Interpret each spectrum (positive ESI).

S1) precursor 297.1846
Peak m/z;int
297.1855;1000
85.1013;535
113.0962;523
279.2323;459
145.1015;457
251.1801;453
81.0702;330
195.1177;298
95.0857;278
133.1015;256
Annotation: Ion formula C20H25O2+; adduct and structure open. Confidence 0.91. It comes off at 4.6 min.
Peaks:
  297.1855 = C20H25O2+ precursor
  251.1801 = C19H23+ loss of CH2O2
  195.1177 = C15H15+
  145.1015 = C11H13+
  133.1015 = C10H13+
  113.0962 = C7H13O+
  95.0857 = C7H11+
  85.1013 = C6H13+
  81.0702 = C6H9+

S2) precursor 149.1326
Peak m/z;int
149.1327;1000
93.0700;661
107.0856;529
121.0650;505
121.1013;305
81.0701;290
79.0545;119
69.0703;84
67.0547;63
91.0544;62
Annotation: Ion formula C11H17+; adduct and structure open. Confidence 1.00. It comes off at 4.4 min.
Peaks:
  149.1327 = C11H17+ precursor
  121.1013 = C9H13+ loss of C2H4
  107.0856 = C8H11+ loss of C3H6
  93.0700 = C7H9+ loss of C4H8
  91.0544 = C7H7+ loss of C4H10
  81.0701 = C6H9+ loss of C5H8
  79.0545 = C6H7+ loss of C5H10
  69.0703 = C5H9+ loss of C6H8
  67.0547 = C5H7+ loss of C6H10

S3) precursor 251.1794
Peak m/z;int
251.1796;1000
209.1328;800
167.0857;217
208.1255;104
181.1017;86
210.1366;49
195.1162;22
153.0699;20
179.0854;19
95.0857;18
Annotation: Ion formula C19H23+; adduct and structure open. Confidence 1.00. It comes off at 4.1 min.
Peaks:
  251.1796 = C19H23+ precursor
  209.1328 = C16H17+ loss of C3H6
  208.1255 = C16H16+•
  181.1017 = C14H13+ loss of C5H10
  167.0857 = C13H11+ loss of C6H12

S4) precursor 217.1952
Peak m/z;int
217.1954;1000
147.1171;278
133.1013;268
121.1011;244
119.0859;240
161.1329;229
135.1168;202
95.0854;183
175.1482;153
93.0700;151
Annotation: Ion formula C16H25+; adduct and structure open. Confidence 1.00. It comes off at 4.5 min.
Peaks:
  217.1954 = C16H25+ precursor
  175.1482 = C13H19+ loss of C3H6
  161.1329 = C12H17+ loss of C4H8
  147.1171 = C11H15+ loss of C5H10
  135.1168 = C10H15+ loss of C6H10
  133.1013 = C10H13+ loss of C6H12
  121.1011 = C9H13+ loss of C7H12
  119.0859 = C9H11+ loss of C7H14
  95.0854 = C7H11+
  93.0700 = C7H9+

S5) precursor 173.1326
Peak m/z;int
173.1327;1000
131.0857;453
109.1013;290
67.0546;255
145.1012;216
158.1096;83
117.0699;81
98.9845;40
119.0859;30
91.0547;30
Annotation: Ion formula C13H17+; adduct and structure open. Confidence 1.00. It comes off at 4.4 min.
Peaks:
  173.1327 = C13H17+ precursor
  158.1096 = C12H14+•
  145.1012 = C11H13+ loss of C2H4
  131.0857 = C10H11+ loss of C3H6
  119.0859 = C9H11+ loss of C4H6
  117.0699 = C9H9+ loss of C4H8
  109.1013 = C8H13+ loss of C5H4
  91.0547 = C7H7+ loss of C6H10
  67.0546 = C5H7+

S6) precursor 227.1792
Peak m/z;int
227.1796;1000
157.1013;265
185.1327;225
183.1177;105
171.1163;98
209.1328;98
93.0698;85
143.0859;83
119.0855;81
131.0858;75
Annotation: Ion formula C17H23+; adduct and structure open. Confidence 1.00. It comes off at 4.3 min.
Peaks:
  227.1796 = C17H23+ precursor
  185.1327 = C14H17+ loss of C3H6
  183.1177 = C14H15+ loss of C3H8
  171.1163 = C13H15+ loss of C4H8
  157.1013 = C12H13+ loss of C5H10
  143.0859 = C11H11+ loss of C6H12
  131.0858 = C10H11+ loss of C7H12
  119.0855 = C9H11+
  93.0698 = C7H9+

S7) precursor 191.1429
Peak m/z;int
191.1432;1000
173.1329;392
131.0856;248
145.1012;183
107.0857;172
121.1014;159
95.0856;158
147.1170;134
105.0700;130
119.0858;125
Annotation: Ion formula C13H19O+; adduct and structure open. Confidence 1.00. It comes off at 4.6 min.
Peaks:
  191.1432 = C13H19O+ precursor
  173.1329 = C13H17+ loss of H2O
  147.1170 = C11H15+ loss of C2H4O
  145.1012 = C11H13+ loss of C2H6O
  131.0856 = C10H11+ loss of C3H8O
  121.1014 = C9H13+ loss of C4H6O
  119.0858 = C9H11+ loss of C4H8O
  107.0857 = C8H11+ loss of C5H8O
  105.0700 = C8H9+ loss of C5H10O
  95.0856 = C7H11+ loss of C6H8O

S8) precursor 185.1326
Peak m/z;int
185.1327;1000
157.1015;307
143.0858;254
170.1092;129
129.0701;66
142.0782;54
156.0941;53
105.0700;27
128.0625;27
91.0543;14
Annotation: Ion formula C14H17+; adduct and structure open. Confidence 1.00. It comes off at 4.2 min.
Peaks:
  185.1327 = C14H17+ precursor
  170.1092 = C13H14+•
  157.1015 = C12H13+ loss of C2H4
  156.0941 = C12H12+•
  143.0858 = C11H11+ loss of C3H6
  142.0782 = C11H10+•
  129.0701 = C10H9+ loss of C4H8
  105.0700 = C8H9+ loss of C6H8
  91.0543 = C7H7+ loss of C7H10

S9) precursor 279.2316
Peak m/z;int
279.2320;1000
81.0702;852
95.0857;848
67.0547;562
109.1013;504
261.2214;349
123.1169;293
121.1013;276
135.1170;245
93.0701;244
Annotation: Ion formula C18H31O2+; adduct and structure open. Likely class: Fatty Acyls. Confidence 1.00. It comes off at 4.3 min.
Peaks:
  279.2320 = C18H31O2+ precursor
  261.2214 = C18H29O+ loss of H2O
  135.1170 = C10H15+
  123.1169 = C9H15+
  121.1013 = C9H13+
  109.1013 = C8H13+
  95.0857 = C7H11+
  93.0701 = C7H9+
  81.0702 = C6H9+
  67.0547 = C5H7+

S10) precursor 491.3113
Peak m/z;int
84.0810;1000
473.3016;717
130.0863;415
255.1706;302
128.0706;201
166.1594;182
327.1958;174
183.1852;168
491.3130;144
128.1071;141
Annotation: Best ion formula, uncertain: C27H43N2O6+. Confidence 0.77. It comes off at 4.6 min.
Peaks:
  491.3130 = C27H43N2O6+ precursor
  473.3016 = C27H41N2O5+ loss of H2O
  327.1958 = C21H27O3+
  255.1706 = C13H23N2O3+
  183.1852 = C11H23N2+
  166.1594 = C11H20N+
  130.0863 = C6H12NO2+
  128.1071 = C7H14NO+
  128.0706 = C6H10NO2+
  84.0810 = C5H10N+

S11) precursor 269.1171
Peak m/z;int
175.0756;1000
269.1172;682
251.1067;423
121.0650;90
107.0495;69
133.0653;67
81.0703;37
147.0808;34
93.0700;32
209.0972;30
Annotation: Ion formula C17H17O3+; adduct and structure open. Confidence 1.00. It comes off at 4.1 min.
Peaks:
  269.1172 = C17H17O3+ precursor
  251.1067 = C17H15O2+ loss of H2O
  175.0756 = C11H11O2+ loss of C6H6O
  133.0653 = C9H9O+
  121.0650 = C8H9O+
  107.0495 = C7H7O+

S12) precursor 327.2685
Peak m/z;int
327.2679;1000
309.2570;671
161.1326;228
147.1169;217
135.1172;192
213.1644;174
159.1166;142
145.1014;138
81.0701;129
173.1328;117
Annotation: Ion formula C23H35O+; adduct and structure open. Likely class: Steroids and steroid derivatives. Confidence 1.00. It comes off at 4.5 min.
Peaks:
  327.2679 = C23H35O+ precursor
  309.2570 = C23H33+ loss of H2O
  213.1644 = C16H21+
  173.1328 = C13H17+
  161.1326 = C12H17+
  159.1166 = C12H15+
  147.1169 = C11H15+
  145.1014 = C11H13+
  135.1172 = C10H15+
  81.0701 = C6H9+
Ranked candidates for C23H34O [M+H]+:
  C=C1C=CCC23CCC4C(CCC5CC(O)CCC54C)C2CCC13, p=0.07
  C#CC(C)C1CCC2C3CC=C4CC(O)CCC4(C)C3CCC12C, p=0.06
  CC1CC(O)CC2CCC3=C4CCC5CCCCC5C4=CCC3C12, p=0.03
  none of these, p=0.84

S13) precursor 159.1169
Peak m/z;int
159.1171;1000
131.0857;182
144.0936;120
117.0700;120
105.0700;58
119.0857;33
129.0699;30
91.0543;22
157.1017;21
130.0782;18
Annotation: Ion formula C12H15+; adduct and structure open. Confidence 1.00. It comes off at 4.3 min.
Peaks:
  159.1171 = C12H15+ precursor
  144.0936 = C11H12+•
  131.0857 = C10H11+ loss of C2H4
  130.0782 = C10H10+•
  129.0699 = C10H9+ loss of C2H6
  119.0857 = C9H11+ loss of C3H4
  117.0700 = C9H9+ loss of C3H6
  105.0700 = C8H9+ loss of C4H6
  91.0543 = C7H7+ loss of C5H8

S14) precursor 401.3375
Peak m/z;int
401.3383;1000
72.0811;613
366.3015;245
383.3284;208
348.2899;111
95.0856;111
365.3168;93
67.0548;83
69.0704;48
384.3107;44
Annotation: Ion C22H45N2O4+, likely [M+H]+ of C22H44N2O4; structure open. Confidence 0.95. It comes off at 4.2 min.
Peaks:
  401.3383 = C22H45N2O4+ precursor
  384.3107 = C22H42NO4+ loss of NH3
  383.3284 = C22H43N2O3+ loss of H2O
  366.3015 = C22H40NO3+ loss of H2O + NH3
  365.3168 = C22H41N2O2+ loss of 2 H2O
  348.2899 = C22H38NO2+ loss of 2 H2O + NH3
  95.0856 = C7H11+
  72.0811 = C4H10N+
  69.0704 = C5H9+
  67.0548 = C5H7+

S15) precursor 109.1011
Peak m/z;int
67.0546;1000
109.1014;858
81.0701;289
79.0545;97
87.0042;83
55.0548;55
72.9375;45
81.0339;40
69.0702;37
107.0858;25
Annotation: Ion formula C8H13+; adduct and structure open. Confidence 1.00. It comes off at 4.4 min.
Peaks:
  109.1014 = C8H13+ precursor
  81.0701 = C6H9+ loss of C2H4
  79.0545 = C6H7+ loss of C2H6
  67.0546 = C5H7+ loss of C3H6
  55.0548 = C4H7+ loss of C4H6

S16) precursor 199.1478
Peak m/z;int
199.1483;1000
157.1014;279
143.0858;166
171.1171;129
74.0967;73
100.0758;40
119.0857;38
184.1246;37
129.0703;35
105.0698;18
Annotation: Ion formula C15H19+; adduct and structure open. Confidence 1.00. It comes off at 4.3 min.
Peaks:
  199.1483 = C15H19+ precursor
  184.1246 = C14H16+•
  171.1171 = C13H15+ loss of C2H4
  157.1014 = C12H13+ loss of C3H6
  143.0858 = C11H11+ loss of C4H8
  129.0703 = C10H9+ loss of C5H10
  119.0857 = C9H11+ loss of C6H8
  105.0698 = C8H9+ loss of C7H10

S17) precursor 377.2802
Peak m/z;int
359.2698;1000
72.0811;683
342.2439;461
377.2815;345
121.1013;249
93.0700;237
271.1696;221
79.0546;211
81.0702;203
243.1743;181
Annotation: Ion C22H37N2O3+, likely [M+H]+ of C22H36N2O3; structure open. Confidence 0.95. It comes off at 4.3 min.
Peaks:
  377.2815 = C22H37N2O3+ precursor
  359.2698 = C22H35N2O2+ loss of H2O
  342.2439 = C22H32NO2+ loss of H2O + NH3
  243.1743 = C17H23O+
  121.1013 = C9H13+
  93.0700 = C7H9+
  81.0702 = C6H9+
  79.0546 = C6H7+
  72.0811 = C4H10N+

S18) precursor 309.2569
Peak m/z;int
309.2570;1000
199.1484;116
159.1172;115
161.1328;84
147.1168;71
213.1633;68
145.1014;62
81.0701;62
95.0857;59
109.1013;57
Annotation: Ion formula C23H33+; adduct and structure open. Another ion of the same compound would help confirm this. Confidence 0.91. It comes off at 4.5 min.
Peaks:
  309.2570 = C23H33+ precursor
  213.1633 = C16H21+ loss of C7H12
  199.1484 = C15H19+
  161.1328 = C12H17+
  159.1172 = C12H15+
  147.1168 = C11H15+
  145.1014 = C11H13+
  109.1013 = C8H13+
  95.0857 = C7H11+
  81.0701 = C6H9+

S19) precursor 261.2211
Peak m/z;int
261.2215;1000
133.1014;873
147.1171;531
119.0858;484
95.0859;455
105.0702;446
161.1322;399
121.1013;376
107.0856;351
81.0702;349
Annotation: Ion formula C18H29O+; adduct and structure open. Confidence 1.00. It comes off at 4.4 min.
Peaks:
  261.2215 = C18H29O+ precursor
  161.1322 = C12H17+
  147.1171 = C11H15+
  133.1014 = C10H13+
  121.1013 = C9H13+
  119.0858 = C9H11+
  107.0856 = C8H11+
  105.0702 = C8H9+
  95.0859 = C7H11+
  81.0702 = C6H9+

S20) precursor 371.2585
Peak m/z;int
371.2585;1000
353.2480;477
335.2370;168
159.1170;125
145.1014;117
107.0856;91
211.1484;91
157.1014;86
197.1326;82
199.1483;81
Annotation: Ion formula C24H35O3+; adduct and structure open. May be an in-source fragment. Confidence 1.00. It comes off at 4.2 min.
Peaks:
  371.2585 = C24H35O3+ precursor
  353.2480 = C24H33O2+ loss of H2O
  335.2370 = C24H31O+ loss of 2 H2O
  211.1484 = C16H19+
  199.1483 = C15H19+
  197.1326 = C15H17+
  159.1170 = C12H15+
  157.1014 = C12H13+
  145.1014 = C11H13+
  107.0856 = C8H11+

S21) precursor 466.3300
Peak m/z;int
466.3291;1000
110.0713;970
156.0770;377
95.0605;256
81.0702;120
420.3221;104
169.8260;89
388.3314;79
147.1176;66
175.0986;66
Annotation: Ion formula C25H44N3O5+; adduct and structure open. Confidence 0.99. It comes off at 4.5 min.
Peaks:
  466.3291 = C25H44N3O5+ precursor
  420.3221 = C24H42N3O3+ loss of CH2O2
  388.3314 = C24H42N3O+ loss of CH2O4
  156.0770 = C6H10N3O2+
  147.1176 = C11H15+
  110.0713 = C5H8N3+
  95.0605 = C5H7N2+
  81.0702 = C6H9+

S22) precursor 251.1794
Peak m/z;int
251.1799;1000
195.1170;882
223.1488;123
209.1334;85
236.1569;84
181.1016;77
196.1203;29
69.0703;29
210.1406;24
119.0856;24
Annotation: Ion formula C19H23+; adduct and structure open. Confidence 0.99. It comes off at 4.6 min.
Peaks:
  251.1799 = C19H23+ precursor
  223.1488 = C17H19+ loss of C2H4
  209.1334 = C16H17+ loss of C3H6
  195.1170 = C15H15+ loss of C4H8
  181.1016 = C14H13+ loss of C5H10

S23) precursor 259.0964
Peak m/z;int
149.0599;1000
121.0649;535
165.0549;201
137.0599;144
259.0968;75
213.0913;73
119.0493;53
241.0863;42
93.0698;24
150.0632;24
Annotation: Best structure, with high confidence: O-Desmethylangolensin, CC(C(=O)c1ccc(O)cc1O)c1ccc(O)cc1 (C15H14O4, [M+H]+). Likely class: Stilbenes. Confidence 0.97. It comes off at 4.4 min.
Peaks:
  259.0968 = C15H15O4+ precursor
  241.0863 = C15H13O3+ loss of H2O
  213.0913 = C14H13O2+ loss of CH2O2
  165.0549 = C9H9O3+ (piece *C(C)C(=O)c1ccc(O)cc1O)
  149.0599 = C9H9O2+ (piece *C(=O)C(C)c1ccc(O)cc1)
  137.0599 = C8H9O2+
  121.0649 = C8H9O+ (piece *C(C)c1ccc(O)cc1)
  119.0493 = C8H7O+
Ranked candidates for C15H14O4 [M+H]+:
  O-Desmethylangolensin, CC(C(=O)c1ccc(O)cc1O)c1ccc(O)cc1, p=0.97
  none of these, p=0.03

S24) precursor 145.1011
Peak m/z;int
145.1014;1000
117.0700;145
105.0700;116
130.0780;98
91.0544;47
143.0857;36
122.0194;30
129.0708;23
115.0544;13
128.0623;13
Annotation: Ion formula C11H13+; adduct and structure open. Confidence 1.00. It comes off at 4.3 min.
Peaks:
  145.1014 = C11H13+ precursor
  130.0780 = C10H10+•
  129.0708 = C10H9+ loss of CH4
  117.0700 = C9H9+ loss of C2H4
  115.0544 = C9H7+ loss of C2H6
  105.0700 = C8H9+ loss of C3H4
  91.0544 = C7H7+ loss of C4H6

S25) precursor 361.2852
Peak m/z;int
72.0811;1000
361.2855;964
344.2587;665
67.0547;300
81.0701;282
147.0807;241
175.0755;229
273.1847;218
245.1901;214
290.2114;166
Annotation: Ion formula C22H37N2O2+; adduct and structure open. Confidence 0.99. It comes off at 4.6 min.
Peaks:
  361.2855 = C22H37N2O2+ precursor
  344.2587 = C22H34NO2+ loss of NH3
  290.2114 = C18H28NO2+ loss of C4H9N
  273.1847 = C18H25O2+ loss of C4H12N2
  245.1901 = C17H25O+
  175.0755 = C11H11O2+
  147.0807 = C10H11O+
  81.0701 = C6H9+
  72.0811 = C4H10N+
  67.0547 = C5H7+

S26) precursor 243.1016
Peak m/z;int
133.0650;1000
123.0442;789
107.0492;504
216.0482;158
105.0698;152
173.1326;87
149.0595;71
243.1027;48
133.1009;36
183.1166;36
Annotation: [M+H]+, C15H14O3, Oc1ccc(C2COc3cc(O)ccc3C2)cc1, Equol [level 2]. Belongs to Isoflavonoids. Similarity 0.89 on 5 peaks. It comes off at 4.2 min.
Peaks:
  243.1027 = C15H15O3+ precursor
  149.0595 = C9H9O2+ (piece *C1COc2cc(O)ccc2C1)
  133.0650 = C9H9O+
  123.0442 = C7H7O2+
  107.0492 = C7H7O+ hydroxybenzyl
  105.0698 = C8H9+

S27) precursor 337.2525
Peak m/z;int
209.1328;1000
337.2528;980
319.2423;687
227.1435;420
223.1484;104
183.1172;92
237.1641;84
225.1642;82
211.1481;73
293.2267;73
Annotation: Best ion formula, uncertain: C24H33O+. May be an in-source fragment. Confidence 0.84. It comes off at 4.2 min.
Peaks:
  337.2528 = C24H33O+ precursor
  319.2423 = C24H31+ loss of H2O
  293.2267 = C22H29+ loss of C2H4O
  237.1641 = C18H21+
  227.1435 = C16H19O+
  225.1642 = C17H21+
  223.1484 = C17H19+
  211.1481 = C16H19+
  209.1328 = C16H17+
  183.1172 = C14H15+

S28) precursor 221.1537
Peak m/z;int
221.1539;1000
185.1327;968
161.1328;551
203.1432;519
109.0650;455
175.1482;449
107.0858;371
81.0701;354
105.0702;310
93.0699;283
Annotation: Ion formula C14H21O2+; adduct and structure open. Confidence 0.99. It comes off at 4.2 min.
Peaks:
  221.1539 = C14H21O2+ precursor
  203.1432 = C14H19O+ loss of H2O
  185.1327 = C14H17+ loss of 2 H2O
  175.1482 = C13H19+ loss of CH2O2
  161.1328 = C12H17+ loss of C2H4O2
  109.0650 = C7H9O+
  107.0858 = C8H11+
  105.0702 = C8H9+
  93.0699 = C7H9+
  81.0701 = C6H9+

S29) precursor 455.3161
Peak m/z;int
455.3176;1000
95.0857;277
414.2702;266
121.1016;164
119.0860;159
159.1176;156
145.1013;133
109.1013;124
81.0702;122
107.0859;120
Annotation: Ion formula C29H43O4+; adduct and structure open. Confidence 0.99. It comes off at 4.3 min.
Peaks:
  455.3176 = C29H43O4+ precursor
  159.1176 = C12H15+
  145.1013 = C11H13+
  121.1016 = C9H13+
  119.0860 = C9H11+
  109.1013 = C8H13+
  107.0859 = C8H11+
  95.0857 = C7H11+
  81.0702 = C6H9+

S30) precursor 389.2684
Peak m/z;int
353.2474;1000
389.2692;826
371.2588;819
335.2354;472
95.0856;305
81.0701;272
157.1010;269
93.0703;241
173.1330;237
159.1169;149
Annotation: Ion formula C24H37O4+; adduct and structure open. Likely class: Steroids and steroid derivatives. Confidence 1.00. It comes off at 4.3 min.
Peaks:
  389.2692 = C24H37O4+ precursor
  371.2588 = C24H35O3+ loss of H2O
  353.2474 = C24H33O2+ loss of 2 H2O
  173.1330 = C13H17+
  159.1169 = C12H15+
  157.1010 = C12H13+
  95.0856 = C7H11+
  93.0703 = C7H9+
  81.0701 = C6H9+
Ranked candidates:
  9(11),(5beta)-Cholenic acid-3alpha-ol-12-one, CC(CCC(=O)O)C1CCC2C3CCC4CC(O)CCC4(C)C3=CC(=O)C12C as [M+H]+, p=0.06
  3beta,7alpha,12alpha-Trihydroxychol-5-en-24-oic Acid, CC(CCC(=O)O)C1CCC2C3C(O)C=C4CC(O)CCC4(C)C3CC(O)C12C as [M+H-H2O]+, p=0.05
  none of these, p=0.89

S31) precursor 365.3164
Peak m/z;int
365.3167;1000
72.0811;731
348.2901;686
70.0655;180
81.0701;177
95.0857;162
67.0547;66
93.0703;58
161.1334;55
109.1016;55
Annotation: Ion formula C22H41N2O2+; adduct and structure open. Confidence 0.99. It comes off at 4.6 min.
Peaks:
  365.3167 = C22H41N2O2+ precursor
  348.2901 = C22H38NO2+ loss of NH3
  161.1334 = C12H17+
  109.1016 = C8H13+
  95.0857 = C7H11+
  93.0703 = C7H9+
  81.0701 = C6H9+
  72.0811 = C4H10N+
  70.0655 = C4H8N+
  67.0547 = C5H7+

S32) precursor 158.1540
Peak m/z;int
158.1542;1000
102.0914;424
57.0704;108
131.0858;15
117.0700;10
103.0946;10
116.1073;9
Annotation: Ion C9H20NO+, likely [M+H]+ of C9H19NO; structure open. Confidence 0.98. It comes off at 4.6 min.
Peaks:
  158.1542 = C9H20NO+ precursor
  102.0914 = C5H12NO+ loss of C4H8
  57.0704 = C4H9+

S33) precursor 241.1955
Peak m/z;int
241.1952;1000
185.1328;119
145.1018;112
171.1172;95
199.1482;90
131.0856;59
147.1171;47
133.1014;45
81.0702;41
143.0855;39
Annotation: Ion formula C18H25+; adduct and structure open. Confidence 0.99. It comes off at 4.3 min.
Peaks:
  241.1952 = C18H25+ precursor
  199.1482 = C15H19+ loss of C3H6
  185.1328 = C14H17+ loss of C4H8
  171.1172 = C13H15+ loss of C5H10
  147.1171 = C11H15+ loss of C7H10
  145.1018 = C11H13+ loss of C7H12
  143.0855 = C11H11+ loss of C7H14
  133.1014 = C10H13+
  131.0856 = C10H11+
  81.0702 = C6H9+

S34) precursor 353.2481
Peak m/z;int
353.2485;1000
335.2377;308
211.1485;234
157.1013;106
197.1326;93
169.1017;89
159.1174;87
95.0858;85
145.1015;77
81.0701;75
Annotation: Ion formula C24H33O2+; adduct and structure open. Likely class: Steroids and steroid derivatives. Confidence 0.99. It comes off at 4.1 min.
Peaks:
  353.2485 = C24H33O2+ precursor
  335.2377 = C24H31O+ loss of H2O
  211.1485 = C16H19+
  197.1326 = C15H17+
  169.1017 = C13H13+
  159.1174 = C12H15+
  157.1013 = C12H13+
  145.1015 = C11H13+
  95.0858 = C7H11+
  81.0701 = C6H9+

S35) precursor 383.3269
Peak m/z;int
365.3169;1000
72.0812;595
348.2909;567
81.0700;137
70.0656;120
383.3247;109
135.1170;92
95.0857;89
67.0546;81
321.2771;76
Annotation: Ion C22H43N2O3+, likely [M+H]+ of C22H42N2O3; structure open. Confidence 0.96. It comes off at 4.6 min.
Peaks:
  383.3247 = C22H43N2O3+ precursor
  365.3169 = C22H41N2O2+ loss of H2O
  348.2909 = C22H38NO2+ loss of H2O + NH3
  135.1170 = C10H15+
  95.0857 = C7H11+
  81.0700 = C6H9+
  72.0812 = C4H10N+
  70.0656 = C4H8N+
  67.0546 = C5H7+

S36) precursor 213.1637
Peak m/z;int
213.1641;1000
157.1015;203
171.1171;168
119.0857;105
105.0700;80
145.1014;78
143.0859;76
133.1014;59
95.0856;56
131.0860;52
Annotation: Precursor ion composition C16H21+; no structure assigned. It comes off at 4.3 min.
Peaks:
  213.1641 = C16H21+ precursor
  171.1171 = C13H15+ loss of C3H6
  157.1015 = C12H13+ loss of C4H8
  145.1014 = C11H13+ loss of C5H8
  143.0859 = C11H11+ loss of C5H10
  133.1014 = C10H13+ loss of C6H8
  131.0860 = C10H11+ loss of C6H10
  119.0857 = C9H11+ loss of C7H10
  105.0700 = C8H9+
  95.0856 = C7H11+

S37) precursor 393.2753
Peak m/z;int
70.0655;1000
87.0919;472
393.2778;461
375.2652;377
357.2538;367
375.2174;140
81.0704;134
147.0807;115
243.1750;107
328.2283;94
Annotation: Ion C22H37N2O4+, likely [M+H]+ of C22H36N2O4; structure open. Confidence 0.83. It comes off at 4.2 min.
Peaks:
  393.2778 = C22H37N2O4+ precursor
  375.2652 = C22H35N2O3+ loss of H2O
  357.2538 = C22H33N2O2+ loss of 2 H2O
  328.2283 = C21H30NO2+ loss of CH7NO2
  243.1750 = C17H23O+
  147.0807 = C10H11O+
  87.0919 = C4H11N2+
  81.0704 = C6H9+
  70.0655 = C4H8N+

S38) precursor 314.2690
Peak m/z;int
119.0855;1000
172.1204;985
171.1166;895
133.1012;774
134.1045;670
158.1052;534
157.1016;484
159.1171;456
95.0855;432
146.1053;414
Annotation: Ion formula C18H36NO3+; adduct and structure open. Confidence 0.97. It comes off at 4.5 min.
Peaks:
  171.1166 = C13H15+
  159.1171 = C12H15+
  157.1016 = C12H13+
  133.1012 = C10H13+
  119.0855 = C9H11+
  95.0855 = C7H11+

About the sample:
Organism or sample type: Mus musculus
Acquired on: Q Exactive
Latitude and longitude as deposited: 40.10 N, 107.25 W
Method: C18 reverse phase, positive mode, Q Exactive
Setting: chronic disruption of rhythms
Strain: C57BL/6N
Material: feces
Social defeat: SD
Treatment: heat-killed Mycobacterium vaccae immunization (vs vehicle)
Time: day 62
Title: ONR Primary - Stool
